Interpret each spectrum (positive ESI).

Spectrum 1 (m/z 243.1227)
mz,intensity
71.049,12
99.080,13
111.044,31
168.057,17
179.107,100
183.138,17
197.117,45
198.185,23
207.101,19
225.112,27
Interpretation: Likely formula C12H18O5 ([M+H]+, ion C12H19O5+). RT 3.5 min.
Peak formulas, by exact mass: 71.049 C4H7O+ | 99.080 C6H11O+ | 111.044 C6H7O2+ | 179.107 C11H15O2+ (loss of CH2O2 + H2O) | 197.117 C11H17O3+ (loss of CH2O2) | 207.101 C12H15O3+ (loss of 2 H2O) | 225.112 C12H17O4+ (loss of H2O)

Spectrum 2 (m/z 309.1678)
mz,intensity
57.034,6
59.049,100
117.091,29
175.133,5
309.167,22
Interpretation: Composition C15H26NaO5+; not identified further. May be an in-source fragment. RT 3.7 min.
Peak formulas, by exact mass: 57.034 C3H5O+ | 59.049 C3H7O+ | 117.091 C6H13O2+ | 175.133 C9H19O3+ | 309.167 C15H26NaO5+ (precursor)

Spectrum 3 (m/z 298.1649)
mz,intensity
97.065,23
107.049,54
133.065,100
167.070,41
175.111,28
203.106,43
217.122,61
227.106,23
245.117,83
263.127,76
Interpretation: Likely formula C15H20O5 ([M+NH4]+, ion C15H24NO5+). RT 3.6 min.
Peak formulas, by exact mass: 97.065 C6H9O+ | 107.049 C7H7O+ | 133.065 C9H9O+ | 167.070 C9H11O3+ | 175.111 C12H15O+ | 203.106 C13H15O2+ (loss of C2H9NO3) | 217.122 C14H17O2+ (loss of CH7NO3) | 227.106 C15H15O2+ (loss of H9NO3) | 245.117 C15H17O3+ (loss of 2 H2O + NH3) | 263.127 C15H19O4+ (loss of H2O + NH3)

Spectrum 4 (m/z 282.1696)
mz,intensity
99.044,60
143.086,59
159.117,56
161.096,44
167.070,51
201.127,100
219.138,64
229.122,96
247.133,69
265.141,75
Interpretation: Likely formula C15H20O4 ([M+NH4]+, ion C15H24NO4+). RT 3.8 min.
Peak formulas, by exact mass: 99.044 C5H7O2+ | 143.086 C11H11+ | 159.117 C12H15+ | 161.096 C11H13O+ | 167.070 C9H11O3+ | 201.127 C14H17O+ (loss of CH7NO3) | 219.138 C14H19O2+ (loss of CH5NO2) | 229.122 C15H17O2+ (loss of 2 H2O + NH3) | 247.133 C15H19O3+ (loss of H2O + NH3)
Structure candidates for C15H20O4 [M+NH4]+, most likely first: Burrodin, C=C1C(=O)OC2CC(C)C3C(O)CC(=O)C3(C)CC12, p=5% | C=C1C(=O)OC(C=C(C)CCC=O)C1CCC(C)=O, p=5% | something else, p=90%

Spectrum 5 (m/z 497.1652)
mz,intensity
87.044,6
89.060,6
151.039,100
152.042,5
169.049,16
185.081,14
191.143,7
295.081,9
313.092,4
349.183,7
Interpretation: Composition C23H29O12+; not identified further. RT 3.7 min.
Peak formulas, by exact mass: 87.044 C4H7O2+ | 89.060 C4H9O2+ | 151.039 C8H7O3+ | 169.049 C8H9O4+ | 185.081 C9H13O4+ | 191.143 C13H19O+ | 295.081 C14H15O7+ | 313.092 C14H17O8+

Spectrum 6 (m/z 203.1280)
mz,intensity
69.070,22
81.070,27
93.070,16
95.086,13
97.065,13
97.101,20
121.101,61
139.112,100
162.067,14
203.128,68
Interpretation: Likely formula C10H18O4 ([M+H]+, ion C10H19O4+). Likely class: Fatty Acyls. RT 3.9 min.
Peak formulas, by exact mass: 69.070 C5H9+ | 81.070 C6H9+ | 93.070 C7H9+ | 95.086 C7H11+ | 97.065 C6H9O+ | 97.101 C7H13+ | 121.101 C9H13+ (loss of CH6O4) | 139.112 C9H15O+ (loss of CH2O2 + H2O) | 203.128 C10H19O4+ (precursor)
Structure candidates for C10H18O4 [M+H]+, most likely first: Sebacic acid, O=C(O)CCCCCCCCC(=O)O, p=49% | something else, p=51%

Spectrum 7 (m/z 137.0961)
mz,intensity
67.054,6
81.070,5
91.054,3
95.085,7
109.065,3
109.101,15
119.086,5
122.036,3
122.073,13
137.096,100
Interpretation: Composition C9H13O+; not identified further. RT 4.0 min.
Peak formulas, by exact mass: 67.054 C5H7+ (loss of C4H6O) | 81.070 C6H9+ (loss of C3H4O) | 91.054 C7H7+ (loss of C2H6O) | 95.085 C7H11+ (loss of C2H2O) | 109.065 C7H9O+ (loss of C2H4) | 109.101 C8H13+ (loss of CO) | 119.086 C9H11+ (loss of H2O) | 122.073 C8H10O+• | 137.096 C9H13O+ (precursor)

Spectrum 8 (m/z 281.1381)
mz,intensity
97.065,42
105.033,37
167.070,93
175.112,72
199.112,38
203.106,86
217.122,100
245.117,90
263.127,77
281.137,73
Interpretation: C15H20O5, [M+H]+: Artemisitene or an isomer (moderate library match). C=C1C(=O)OC2OC3(C)CCC4C(C)CCC1C24OO3. RT 3.6 min.
Peak formulas, by exact mass: 175.112 C12H15O+ | 199.112 C14H15O+ (loss of CH6O4) | 203.106 C13H15O2+ (loss of C2H6O3) | 217.122 C14H17O2+ (loss of CH2O2 + H2O) | 245.117 C15H17O3+ (loss of 2 H2O) | 263.127 C15H19O4+ (loss of H2O) | 281.137 C15H21O5+ (precursor)

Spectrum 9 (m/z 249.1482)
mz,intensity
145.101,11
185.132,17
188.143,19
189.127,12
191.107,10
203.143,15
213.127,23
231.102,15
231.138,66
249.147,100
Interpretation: Composition C15H21O3+; not identified further. RT 4.0 min.
Peak formulas, by exact mass: 145.101 C11H13+ | 185.132 C14H17+ (loss of CH2O2 + H2O) | 189.127 C13H17O+ (loss of C2H4O2) | 191.107 C12H15O2+ (loss of C3H6O) | 203.143 C14H19O+ (loss of CH2O2) | 213.127 C15H17O+ (loss of 2 H2O) | 231.138 C15H19O2+ (loss of H2O) | 249.147 C15H21O3+ (precursor)

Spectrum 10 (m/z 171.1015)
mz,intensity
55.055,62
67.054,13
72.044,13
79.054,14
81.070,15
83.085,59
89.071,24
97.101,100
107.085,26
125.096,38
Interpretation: Composition C9H15O3+; not identified further. Likely class: Lactones. RT 3.5 min.
Peak formulas, by exact mass: 55.055 C4H7+ | 67.054 C5H7+ | 79.054 C6H7+ (loss of C3H8O3) | 81.070 C6H9+ (loss of C3H6O3) | 83.085 C6H11+ (loss of C3H4O3) | 97.101 C7H13+ (loss of C2H2O3) | 107.085 C8H11+ (loss of CH2O2 + H2O) | 125.096 C8H13O+ (loss of CH2O2)

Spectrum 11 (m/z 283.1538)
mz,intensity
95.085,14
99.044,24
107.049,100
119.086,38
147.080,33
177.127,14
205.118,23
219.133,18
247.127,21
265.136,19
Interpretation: Composition C15H23O5+; not identified further. RT 4.1 min.
Peak formulas, by exact mass: 95.085 C7H11+ | 99.044 C5H7O2+ | 107.049 C7H7O+ | 119.086 C9H11+ | 147.080 C10H11O+ | 177.127 C12H17O+
Structure candidates for C15H22O5 [M+H]+, most likely first: artemisinin, CC1CCC2C(C)C(=O)OC3OC4(C)CCC1C32OO4, p=35% | CC1C2(O)CC34CC(=O)OC3(CC(O)C4C)C1(C)CO2, p=11% | CC1C(=O)CC23CC(=O)OCC1(C)C2(O)C(O)CC3C, p=10% | something else, p=44%

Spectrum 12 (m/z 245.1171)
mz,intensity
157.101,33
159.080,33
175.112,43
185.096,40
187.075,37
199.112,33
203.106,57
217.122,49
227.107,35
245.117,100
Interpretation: Composition C15H17O3+; not identified further. Likely class: Prenol lipids. Co-elutes with scan 8, which gives this ion as a fragment: possibly formed in the source. RT 3.7 min.
Peak formulas, by exact mass: 157.101 C12H13+ (loss of C3H4O3) | 159.080 C11H11O+ (loss of C4H6O2) | 175.112 C12H15O+ (loss of C3H2O2) | 185.096 C13H13O+ (loss of C2H4O2) | 187.075 C12H11O2+ (loss of C3H6O) | 199.112 C14H15O+ (loss of CH2O2) | 203.106 C13H15O2+ (loss of C2H2O) | 217.122 C14H17O2+ (loss of CO) | 227.107 C15H15O2+ (loss of H2O) | 245.117 C15H17O3+ (precursor)

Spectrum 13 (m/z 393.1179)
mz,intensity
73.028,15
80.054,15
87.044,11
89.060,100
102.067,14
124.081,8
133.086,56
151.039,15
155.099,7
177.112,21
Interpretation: Formula C19H20O9 ([M+H]+), rings plus double bonds: 10. No structure assigned. RT 3.6 min.
Peak formulas, by exact mass: 73.028 C3H5O2+ | 87.044 C4H7O2+ | 89.060 C4H9O2+ | 133.086 C6H13O3+ | 151.039 C8H7O3+

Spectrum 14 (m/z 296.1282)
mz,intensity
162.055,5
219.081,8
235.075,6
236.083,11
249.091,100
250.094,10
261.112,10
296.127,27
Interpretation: Composition C18H18NO3+; not identified further. RT 4.0 min.
Peak formulas, by exact mass: 162.055 C9H8NO2+ | 219.081 C16H11O+ (loss of C2H7NO2) | 235.075 C16H11O2+ (loss of C2H7NO) | 236.083 C16H12O2+• | 249.091 C17H13O2+ (loss of CH5NO) | 296.127 C18H18NO3+ (precursor)

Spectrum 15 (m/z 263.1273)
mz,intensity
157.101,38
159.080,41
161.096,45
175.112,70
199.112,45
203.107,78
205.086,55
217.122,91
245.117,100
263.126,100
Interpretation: Composition C15H19O4+; not identified further. RT 3.6 min.
Peak formulas, by exact mass: 157.101 C12H13+ | 159.080 C11H11O+ | 161.096 C11H13O+ | 175.112 C12H15O+ (loss of C3H4O3) | 199.112 C14H15O+ (loss of CH2O2 + H2O) | 203.107 C13H15O2+ (loss of C2H4O2) | 205.086 C12H13O3+ (loss of C3H6O) | 217.122 C14H17O2+ (loss of CH2O2) | 245.117 C15H17O3+ (loss of H2O) | 263.126 C15H19O4+ (precursor)

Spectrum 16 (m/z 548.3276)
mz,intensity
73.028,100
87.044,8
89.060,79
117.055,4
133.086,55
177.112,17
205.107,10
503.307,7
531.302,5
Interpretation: Likely formula C23H46O13 ([M+NH4]+, ion C23H50NO13+). Likely class: Carboxylic acids and derivatives. RT 3.4 min.
Peak formulas, by exact mass: 73.028 C3H5O2+ | 87.044 C4H7O2+ | 89.060 C4H9O2+ | 117.055 C5H9O3+ | 133.086 C6H13O3+ | 177.112 C8H17O4+ | 205.107 C9H17O5+ | 503.307 C22H47O12+ (loss of CH3NO) | 531.302 C23H47O13+ (loss of NH3)
Structure candidates for C23H46O13 [M+NH4]+, most likely first: O=COCCOCCOCCOCCOCCOCCOCCOCCOCCOCCOCCO (in silico), p=20% | something else, p=80%

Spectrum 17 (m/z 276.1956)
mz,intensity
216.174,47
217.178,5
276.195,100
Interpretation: Composition C17H26NO2+; not identified further. RT 3.7 min.
Peak formulas, by exact mass: 216.174 C15H22N+ (loss of C2H4O2) | 276.195 C17H26NO2+ (precursor)

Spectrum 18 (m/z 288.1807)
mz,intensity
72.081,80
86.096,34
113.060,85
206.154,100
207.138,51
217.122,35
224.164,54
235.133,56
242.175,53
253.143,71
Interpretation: Composition C14H26NO5+; not identified further. RT 3.8 min.
Peak formulas, by exact mass: 72.081 C4H10N+ | 86.096 C5H12N+ | 113.060 C6H9O2+ | 206.154 C13H20NO+ (loss of CH6O4) | 207.138 C13H19O2+ (loss of CH7NO3) | 217.122 C14H17O2+ (loss of H9NO3) | 224.164 C13H22NO2+ (loss of CH2O2 + H2O) | 235.133 C14H19O3+ (loss of 2 H2O + NH3) | 242.175 C13H24NO3+ (loss of CH2O2) | 253.143 C14H21O4+ (loss of H2O + NH3)

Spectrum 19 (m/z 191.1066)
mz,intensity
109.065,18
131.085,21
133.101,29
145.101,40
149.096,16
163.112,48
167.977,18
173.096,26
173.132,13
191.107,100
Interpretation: Composition C12H15O2+; not identified further. RT 3.7 min.
Peak formulas, by exact mass: 109.065 C7H9O+ (loss of C5H6O) | 131.085 C10H11+ (loss of C2H4O2) | 133.101 C10H13+ (loss of C2H2O2) | 145.101 C11H13+ (loss of CH2O2) | 149.096 C10H13O+ (loss of C2H2O) | 163.112 C11H15O+ (loss of CO) | 173.096 C12H13O+ (loss of H2O) | 191.107 C12H15O2+ (precursor)

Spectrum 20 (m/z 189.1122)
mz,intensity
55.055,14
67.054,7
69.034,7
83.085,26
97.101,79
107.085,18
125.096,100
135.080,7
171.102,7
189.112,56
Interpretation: Composition C9H17O4+; not identified further. May be an in-source fragment. RT 3.4 min.
Peak formulas, by exact mass: 55.055 C4H7+ | 67.054 C5H7+ | 69.034 C4H5O+ | 83.085 C6H11+ | 97.101 C7H13+ (loss of C2H4O4) | 107.085 C8H11+ (loss of CH6O4) | 125.096 C8H13O+ (loss of CH2O2 + H2O) | 135.080 C9H11O+ (loss of 3 H2O) | 171.102 C9H15O3+ (loss of H2O) | 189.112 C9H17O4+ (precursor)

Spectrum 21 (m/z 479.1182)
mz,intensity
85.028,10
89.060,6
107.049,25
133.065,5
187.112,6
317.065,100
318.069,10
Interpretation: Formula C22H22O12, ion [M+H]+. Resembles Isorhamnetin-3-O-glucoside (COc1cc(-c2oc3cc(O)cc(O)c3c(=O)c2OC2OC(CO)C(O)C(O)C2O)ccc1O) but not peak for peak; possibly an isomer. Ambiguous: Rhamnetin 3-galactoside (COc1cc(O)c2c(=O)c(OC3OC(CO)C(O)C(O)C3O)c(-c3ccc(O)c(O)c3)oc2c1) fits too. RT 3.5 min.
Peak formulas, by exact mass: 85.028 C4H5O2+ | 317.065 C16H13O7+

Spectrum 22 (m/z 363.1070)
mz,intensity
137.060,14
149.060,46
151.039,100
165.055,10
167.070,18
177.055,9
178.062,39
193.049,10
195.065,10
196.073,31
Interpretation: Likely formula C18H18O8 ([M+H]+, ion C18H19O8+). RT 3.4 min.
Peak formulas, by exact mass: 137.060 C8H9O2+ | 149.060 C9H9O2+ | 151.039 C8H7O3+ | 165.055 C9H9O3+ | 167.070 C9H11O3+ | 177.055 C10H9O3+ | 178.062 C10H10O3+• | 193.049 C10H9O4+ | 195.065 C10H11O4+ | 196.073 C10H12O4+•
Structure candidates for C18H18O8 [M+H]+, most likely first: COc1cc(C(=O)C(CO)Oc2ccc(C(=O)O)cc2OC)ccc1O (in silico), p=18% | something else, p=82%

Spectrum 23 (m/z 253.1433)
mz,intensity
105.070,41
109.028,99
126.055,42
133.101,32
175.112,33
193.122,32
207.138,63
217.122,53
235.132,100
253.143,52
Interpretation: Level 3: related to the [M+H-H2O]+ ion of artemisinin, CC1CCC2C(C)C(=O)OC3OC4(C)CCC1C32OO4, with -C (-12.0000 Da). Ion formula C14H21O4+. The scaffold is a hypothesis. RT 3.6 min.
Peak formulas, by exact mass: 105.070 C8H9+ | 133.101 C10H13+ | 175.112 C12H15O+ (loss of C2H6O3) | 193.122 C12H17O2+ (loss of C2H4O2) | 207.138 C13H19O2+ (loss of CH2O2) | 217.122 C14H17O2+ (loss of 2 H2O) | 235.132 C14H19O3+ (loss of H2O) | 253.143 C14H21O4+ (precursor)

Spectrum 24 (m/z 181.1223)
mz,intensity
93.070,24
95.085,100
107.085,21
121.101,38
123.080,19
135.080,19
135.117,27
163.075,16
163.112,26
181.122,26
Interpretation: Likely formula C11H16O2 ([M+H]+, ion C11H17O2+). RT 4.1 min.
Peak formulas, by exact mass: 93.070 C7H9+ (loss of C4H8O2) | 95.085 C7H11+ (loss of C4H6O2) | 107.085 C8H11+ (loss of C3H6O2) | 121.101 C9H13+ (loss of C2H4O2) | 123.080 C8H11O+ (loss of C3H6O) | 135.080 C9H11O+ (loss of C2H6O) | 135.117 C10H15+ (loss of CH2O2) | 163.112 C11H15O+ (loss of H2O) | 181.122 C11H17O2+ (precursor)

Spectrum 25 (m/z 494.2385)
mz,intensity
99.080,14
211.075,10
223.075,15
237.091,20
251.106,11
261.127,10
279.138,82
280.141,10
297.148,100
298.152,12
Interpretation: Likely formula C25H32O9 ([M+NH4]+, ion C25H36NO9+). RT 3.7 min.
Peak formulas, by exact mass: 99.080 C6H11O+ | 211.075 C14H11O2+ | 223.075 C15H11O2+ | 237.091 C16H13O2+ | 251.106 C17H15O2+ | 261.127 C19H17O+ | 297.148 C19H21O3+

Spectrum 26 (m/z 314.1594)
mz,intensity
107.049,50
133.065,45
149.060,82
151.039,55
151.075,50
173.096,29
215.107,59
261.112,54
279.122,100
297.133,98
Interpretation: Likely formula C15H20O6 ([M+NH4]+, ion C15H24NO6+). RT 3.6 min.
Peak formulas, by exact mass: 107.049 C7H7O+ | 133.065 C9H9O+ | 149.060 C9H9O2+ | 151.039 C8H7O3+ | 151.075 C9H11O2+ | 173.096 C12H13O+ | 215.107 C14H15O2+ (loss of CH9NO4) | 261.112 C15H17O4+ (loss of 2 H2O + NH3) | 279.122 C15H19O5+ (loss of H2O + NH3) | 297.133 C15H21O6+ (loss of NH3)

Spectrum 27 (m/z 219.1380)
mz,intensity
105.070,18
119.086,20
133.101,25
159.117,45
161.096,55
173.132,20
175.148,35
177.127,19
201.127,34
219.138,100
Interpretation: Composition C14H19O2+; not identified further. RT 3.9 min.
Peak formulas, by exact mass: 105.070 C8H9+ | 119.086 C9H11+ | 133.101 C10H13+ (loss of C4H6O2) | 159.117 C12H15+ (loss of C2H4O2) | 161.096 C11H13O+ (loss of C3H6O) | 173.132 C13H17+ (loss of CH2O2) | 175.148 C13H19+ (loss of CO2) | 177.127 C12H17O+ (loss of C2H2O) | 201.127 C14H17O+ (loss of H2O) | 219.138 C14H19O2+ (precursor)

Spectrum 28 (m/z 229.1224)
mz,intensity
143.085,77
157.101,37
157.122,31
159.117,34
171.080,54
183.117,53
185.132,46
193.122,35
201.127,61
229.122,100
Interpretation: Composition C15H17O2+; not identified further. RT 3.9 min.
Peak formulas, by exact mass: 143.085 C11H11+ (loss of C4H6O2) | 157.101 C12H13+ (loss of C3H4O2) | 159.117 C12H15+ (loss of C3H2O2) | 171.080 C12H11O+ (loss of C3H6O) | 183.117 C14H15+ (loss of CH2O2) | 185.132 C14H17+ (loss of CO2) | 201.127 C14H17O+ (loss of CO) | 229.122 C15H17O2+ (precursor)

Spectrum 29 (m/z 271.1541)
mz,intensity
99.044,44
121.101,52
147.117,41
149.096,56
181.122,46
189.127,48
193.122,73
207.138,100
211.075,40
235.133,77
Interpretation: Composition C14H23O5+; not identified further. RT 3.7 min.
Peak formulas, by exact mass: 99.044 C5H7O2+ | 121.101 C9H13+ | 147.117 C11H15+ | 149.096 C10H13O+ | 181.122 C11H17O2+ (loss of C3H6O3) | 189.127 C13H17O+ (loss of CH6O4) | 193.122 C12H17O2+ (loss of C2H6O3) | 207.138 C13H19O2+ (loss of CH2O2 + H2O) | 235.133 C14H19O3+ (loss of 2 H2O)

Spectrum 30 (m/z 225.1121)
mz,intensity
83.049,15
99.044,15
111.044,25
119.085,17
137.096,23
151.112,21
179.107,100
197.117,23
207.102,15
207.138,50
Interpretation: Composition C12H17O4+; not identified further. RT 3.5 min.
Peak formulas, by exact mass: 83.049 C5H7O+ | 99.044 C5H7O2+ | 111.044 C6H7O2+ | 119.085 C9H11+ | 137.096 C9H13O+ (loss of C3H4O3) | 151.112 C10H15O+ (loss of C2H2O3) | 179.107 C11H15O2+ (loss of CH2O2) | 197.117 C11H17O3+ (loss of CO) | 207.102 C12H15O3+ (loss of H2O)

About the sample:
Source given for the study: built environment
MS platform: Q Exactive
Material: wood surface swab
Extract: 50% ethanol
Surface location: Male Statue
Method: C18 positive ESI Q Exactive Plus
Setting: teaching building
Project: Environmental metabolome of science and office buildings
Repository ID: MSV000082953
